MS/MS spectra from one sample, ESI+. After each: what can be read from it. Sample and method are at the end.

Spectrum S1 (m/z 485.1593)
major [> 30 %]: 107.0493 [C7H7O+] / 165.0185 [C8H5O4+] / 177.0183 [C9H5O4+] / 195.0290 [C9H7O5+] / 271.0600 [C15H11O5+] / 285.0756 [C16H13O5+] / 297.0756 [C17H13O5+] / 379.1180 [C22H19O6+] / 391.1184 [C23H19O6+ loss of C6H6O]. moderate [5–30 %]: 121.0649 [C8H9O+].
ID: Ion C29H25O7+, likely [M+H]+ of C29H24O7; structure open. Likely class: Diarylheptanoids. (p = 0.96). tR 5.0 min.

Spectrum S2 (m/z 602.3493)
major [> 30 %]: 67.0547 [C5H7+] / 97.1013 [C7H13+] / 109.1014 [C8H13+] / 123.0806 [C8H11O+] / 125.0963 [C8H13O+] / 189.1122 [C9H17O4+] / 227.1280 [C12H19O4+] / 397.2227 [C21H33O7+]. moderate [5–30 %]: 95.0858 [C7H11+] / 107.0856 [C8H11+].
ID: Ion C30H52NO11+, likely [M+NH4]+ of C30H48O11; structure open. (p = 0.96). tR 5.0 min.

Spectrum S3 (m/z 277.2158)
major [> 30 %]: 81.0701 [C6H9+] / 93.0700 [C7H9+] / 107.0857 [C8H11+] / 121.1013 [C9H13+] / 277.2160 [C18H29O2+ precursor]. moderate [5–30 %]: 67.0547 [C5H7+] / 79.0545 [C6H7+] / 95.0856 [C7H11+] / 119.0856 [C9H11+] / 135.1169 [C10H15+].
ID: Ion formula C18H29O2+; adduct and structure open. (p = 1.00). tR 5.0 min.

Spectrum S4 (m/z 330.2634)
major [> 30 %]: 67.0546 [C5H7+] / 69.0702 [C5H9+] / 81.0701 [C6H9+] / 93.0700 [C7H9+] / 95.0856 [C7H11+] / 109.1013 [C8H13+] / 139.1118 [C9H15O+] / 155.1067 [C9H15O2+] / 173.1175 [C9H17O3+] / 277.2159 [C18H29O2+ loss of 2 H2O + NH3].
ID: Ion C18H36NO4+, likely [M+NH4]+ of C18H32O4; structure open. (p = 0.99). tR 4.8 min.

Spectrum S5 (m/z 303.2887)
major [> 30 %]: 67.0546 [C5H7+] / 69.0703 [C5H9+] / 81.0701 [C6H9+] / 83.0857 [C6H11+] / 95.0856 [C7H11+] / 97.1013 [C7H13+] / 109.1013 [C8H13+] / 111.1169 [C8H15+] / 123.1169 [C9H15+] / 256.2141.
ID: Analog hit: 9,10-Dihydroxystearic acid | CCCCCCCCC(O)C(O)CCCCCCCC(=O)O | [M+H-H2O]+ | delta +4.0313 | +H4. Ion formula C18H39O3+. The scaffold is a hypothesis. tR 4.8 min.

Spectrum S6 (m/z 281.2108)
major [> 30 %]: 71.0859 [C5H11+] / 151.1119 [C10H15O+] / 263.2004 [C17H27O2+ loss of H2O] / 281.2109 [C17H29O3+ precursor]. moderate [5–30 %]: 67.0547 [C5H7+] / 81.0701 [C6H9+] / 95.0857 [C7H11+] / 99.0806 [C6H11O+] / 109.1014 [C8H13+] / 137.0961 [C9H13O+].
ID: Level 3: related to FA 18:3;O, with -CH2 (-14.0157 Da). Ion C17H29O3+, neutral C17H28O3. Likely change: one CH2 fewer (demethylated form or lower homolog). The scaffold is a hypothesis. tR 4.9 min.

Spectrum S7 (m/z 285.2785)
major [> 30 %]: 67.0546 [C5H7+] / 69.0703 [C5H9+] / 81.0701 [C6H9+] / 83.0857 [C6H11+] / 95.0856 [C7H11+] / 97.1013 [C7H13+] / 109.1013 [C8H13+] / 111.1169 [C8H15+] / 123.1169 [C9H15+]. moderate [5–30 %]: 55.0548 [C4H7+].
ID: Ion formula C18H37O2+; adduct and structure open. (p = 1.00). tR 4.8 min.

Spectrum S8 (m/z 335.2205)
major [> 30 %]: 271.2055 [C19H27O+ loss of CH2O2 + H2O] / 335.2205 [C20H31O4+ precursor]. moderate [5–30 %]: 109.1014 [C8H13+] / 159.1171 [C12H15+] / 201.1640 [C15H21+] / 243.2110 [C18H27+ loss of C2H4O4] / 253.1952 [C19H25+ loss of CH6O4] / 289.2161 [C19H29O2+ loss of CH2O2] / 299.2001 [C20H27O2+ loss of 2 H2O] / 317.2110 [C20H29O3+ loss of H2O].
ID: Ion formula C20H31O4+; adduct and structure open. Likely class: Prenol lipids. (p = 1.00). tR 5.0 min.

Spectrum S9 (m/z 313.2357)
major [> 30 %]: 67.0547 [C5H7+] / 71.0859 [C5H11+] / 81.0701 [C6H9+] / 95.0856 [C7H11+] / 99.0806 [C6H11O+] / 121.1013 [C9H13+] / 147.1169 [C11H15+] / 151.1120 [C10H15O+] / 165.1276 [C11H17O+] / 277.2160 [C18H29O2+ loss of 2 H2O].
ID: Level 3: related to FA 18:3;O, with +H2O (+18.0106 Da). That gives C18H33O4+. Likely change: water added: a hydrated form, or a less dehydrated ion of the same compound. Treat the relationship as a lead only. tR 4.8 min.

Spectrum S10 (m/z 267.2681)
major [> 30 %]: 67.0546 [C5H7+] / 69.0703 [C5H9+] / 81.0701 [C6H9+] / 83.0857 [C6H11+] / 95.0856 [C7H11+] / 97.1013 [C7H13+] / 109.1013 [C8H13+] / 123.1169 [C9H15+]. moderate [5–30 %]: 111.1169 [C8H15+] / 227.1069.
ID: Ion formula C18H35O+; adduct and structure open. (p = 1.00). tR 4.8 min.

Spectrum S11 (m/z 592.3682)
major [> 30 %]: 97.1014 [C7H13+] / 125.0963 [C8H13O+] / 189.1123 [C9H17O4+] / 227.1281 [C12H19O4+] / 245.1382 [C12H21O5+] / 369.2279 [C20H33O6+] / 387.2388 [C20H35O7+]. moderate [5–30 %]: 67.0547 [C5H7+] / 107.0856 [C8H11+] / 415.2339 [C21H35O8+].
ID: Ion C29H54NO11+, likely [M+NH4]+ of C29H50O11; structure open. (p = 0.98). tR 4.8 min.

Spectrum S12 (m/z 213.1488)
major [> 30 %]: 67.0546 [C5H7+] / 81.0701 [C6H9+] / 93.0700 [C7H9+] / 95.0856 [C7H11+] / 107.0857 [C8H11+] / 149.1327 [C11H17+ loss of CH2O2 + H2O] / 159.1171 [C12H15+ loss of 3 H2O]. moderate [5–30 %]: 69.0703 [C5H9+] / 121.1013 [C9H13+ loss of C3H8O3] / 135.1169 [C10H15+ loss of C2H6O3].
ID: Ion formula C12H21O3+; adduct and structure open. (p = 1.00). tR 4.9 min.
Structure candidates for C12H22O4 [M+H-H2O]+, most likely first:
Dodecanedioic acid, O=C(O)CCCCCCCCCCC(=O)O: 0.13
something else: 0.87

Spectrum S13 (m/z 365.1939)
major [> 30 %]: 237.1100 [C11H18NaO4+] / 365.1935 [C18H30NaO6+ precursor]. moderate [5–30 %]: 95.0857 [C7H11+] / 107.0857 [C8H11+] / 113.0962 [C7H13O+] / 121.1013 [C9H13+] / 195.0997 [C9H16NaO3+] / 211.0943 [C9H16NaO4+] / 249.1099 [C12H18NaO4+] / 253.1953.
ID: Ion formula C18H30NaO6+; adduct and structure open. This ion alone may not settle the call. (p = 0.94). tR 4.9 min.

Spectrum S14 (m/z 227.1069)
major [> 30 %]: 117.0699 [C9H9+] / 227.1068 [C15H15O2+ precursor]. moderate [5–30 %]: 91.0543 [C7H7+] / 121.0648 [C8H9O+] / 129.0699 [C10H9+ loss of C5H6O2] / 131.0855 [C10H11+ loss of C5H4O2] / 135.0441 [C8H7O2+ loss of C7H8] / 143.0856 [C11H11+ loss of C4H4O2] / 149.0598 [C9H9O2+ loss of C6H6] / 167.0856 [C13H11+ loss of C2H4O2].
ID: Ion formula C15H15O2+; adduct and structure open. (p = 1.00). tR 4.8 min.

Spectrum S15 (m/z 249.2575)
major [> 30 %]: 67.0546 [C5H7+] / 81.0701 [C6H9+] / 95.0856 [C7H11+] / 109.1013 [C8H13+]. moderate [5–30 %]: 69.0703 [C5H9+] / 83.0858 [C6H11+] / 97.1013 [C7H13+] / 123.1169 [C9H15+] / 137.1326 [C10H17+] / 249.2579 [C18H33+ precursor].
ID: Ion formula C18H33+; adduct and structure open. (p = 1.00). tR 4.8 min.

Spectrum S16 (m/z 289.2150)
major [> 30 %]: 289.2157 [C19H29O2+ precursor]. moderate [5–30 %]: 85.0649 [C5H9O+] / 147.0805 [C10H11O+] / 159.0808 [C11H11O+] / 189.1274 [C13H17O+] / 215.1434 [C15H19O+ loss of C4H10O] / 229.1588 [C16H21O+ loss of C3H8O] / 271.2055 [C19H27O+ loss of H2O]. minor [≤ 5 %]: 107.0856 [C8H11+] / 233.1539 [C15H21O2+ loss of C4H8].
ID: Ion formula C19H29O2+; adduct and structure open. (p = 1.00). tR 4.8 min.

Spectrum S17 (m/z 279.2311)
major [> 30 %]: 67.0546 [C5H7+] / 71.0859 [C5H11+] / 81.0701 [C6H9+] / 85.1013 [C6H13+] / 95.0856 [C7H11+] / 99.0805 [C6H11O+] / 109.1013 [C8H13+] / 113.0962 [C7H13O+] / 279.2314 [C18H31O2+ precursor]. moderate [5–30 %]: 123.1169 [C9H15+].
ID: Ion formula C18H31O2+; adduct and structure open. (p = 1.00). tR 4.8 min.

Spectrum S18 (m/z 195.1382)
major [> 30 %]: 67.0547 [C5H7+] / 79.0545 [C6H7+] / 81.0701 [C6H9+] / 93.0700 [C7H9+] / 95.0492 [C6H7O+] / 95.0856 [C7H11+] / 135.1169 [C10H15+ loss of C2H4O2] / 149.1327 [C11H17+ loss of CH2O2] / 167.0705 / 195.1381 [C12H19O2+ precursor].
ID: Ion formula C12H19O2+; adduct and structure open. (p = 1.00). tR 4.9 min.

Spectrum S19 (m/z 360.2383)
major [> 30 %]: 95.0856 [C7H11+] / 109.1013 [C8H13+] / 125.0962 [C8H13O+] / 133.1013 [C10H13+] / 151.1120 [C10H15O+] / 155.1068 [C9H15O2+] / 173.1175 [C9H17O3+] / 215.1282 [C11H19O4+] / 227.1279 [C12H19O4+] / 325.2009 [C18H29O5+ loss of H2O + NH3].
ID: Ion formula C18H34NO6+; adduct and structure open. (p = 0.96). tR 4.9 min.

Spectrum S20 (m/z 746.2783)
major [> 30 %]: 131.0493 [C9H7O+] / 177.0548 [C10H9O3+] / 437.1938 [C26H29O6+]. moderate [5–30 %]: 119.0857 [C9H11+] / 145.0284 [C9H5O2+] / 147.0441 [C9H7O2+] / 161.0599 [C10H9O2+] / 163.0754 [C10H11O2+] / 178.0579 / 291.1013 [C19H15O3+].
ID: Ion C40H44NO13+, likely [M+NH4]+ of C40H40O13; structure open. (p = 0.96). tR 4.8 min.
Structure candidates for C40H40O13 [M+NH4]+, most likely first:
COc1cc(C=CC(=O)OCC=Cc2ccc(OC(COC(=O)C=Cc3ccc(O)c(OC)c3)C(O)c3ccc(O)c(OC)c3)c(OC)c2)ccc1O (in silico): 0.22
something else: 0.78

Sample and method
Mass spectrometer: Q Exactive
Sample metadata: run type: medium control; material: bedding
Study: ONR RatStudy
Accession: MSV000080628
